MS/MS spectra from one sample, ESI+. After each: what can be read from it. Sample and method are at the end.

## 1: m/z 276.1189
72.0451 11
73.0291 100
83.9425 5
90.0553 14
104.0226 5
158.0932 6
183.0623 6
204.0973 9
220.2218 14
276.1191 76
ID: Ion formula C10H18N3O6+; adduct and structure open. Estimated probability 0.96. Eluted at 806 s.
Peak formulas, by exact mass: 72.0451: C3H6NO+ | 73.0291: C3H5O2+ | 90.0553: C3H8NO2+ | 158.0932: C6H12N3O2+ | 183.0623: C4H11N2O6+ loss of C6H7N | 276.1191: precursor

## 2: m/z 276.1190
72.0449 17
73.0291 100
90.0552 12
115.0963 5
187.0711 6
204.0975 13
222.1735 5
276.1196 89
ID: Ion formula C10H18N3O6+; adduct and structure open. Estimated probability 0.96. Eluted at 799 s.
Peak formulas, by exact mass: 72.0449: C3H6NO+ | 73.0291: C3H5O2+ | 90.0552: C3H8NO2+ | 187.0711: C7H11N2O4+ loss of C3H7NO2 | 204.0975: C7H14N3O4+ loss of C3H4O2 | 276.1196: precursor

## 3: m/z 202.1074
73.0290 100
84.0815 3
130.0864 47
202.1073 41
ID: Ion formula C9H16NO4+; adduct and structure open. Likely class: Carboxylic acids and derivatives. Estimated probability 0.99. Eluted at 809 s.
Peak formulas, by exact mass: 73.0290: C3H5O2+ | 130.0864: C6H12NO2+ loss of C3H4O2 | 202.1073: precursor

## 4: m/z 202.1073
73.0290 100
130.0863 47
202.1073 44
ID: Ion formula C9H16NO4+; adduct and structure open. Likely class: Carboxylic acids and derivatives. Estimated probability 0.99. Eluted at 804 s.
Peak formulas, by exact mass: 73.0290: C3H5O2+ | 130.0863: C6H12NO2+ loss of C3H4O2 | 202.1073: precursor

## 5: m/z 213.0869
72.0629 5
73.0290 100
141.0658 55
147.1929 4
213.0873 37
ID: C9H13N2O4+; most likely C9H12N2O4 as [M+H]+. No structure assigned. Estimated probability 0.93. Eluted at 801 s.
Peak formulas, by exact mass: 73.0290: C3H5O2+ | 141.0658: C6H9N2O2+ loss of C3H4O2 | 213.0873: precursor

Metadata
Source given for the study: environmental samples
Mass spectrometer: Q Exactive
Preparation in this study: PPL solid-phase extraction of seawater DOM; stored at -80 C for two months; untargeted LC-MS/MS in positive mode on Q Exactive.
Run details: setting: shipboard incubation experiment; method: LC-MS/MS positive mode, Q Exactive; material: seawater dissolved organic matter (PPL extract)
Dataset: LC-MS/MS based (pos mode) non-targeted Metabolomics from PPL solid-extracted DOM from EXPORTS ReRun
Tags: dom, EXPORTS, Marine Metabolomics
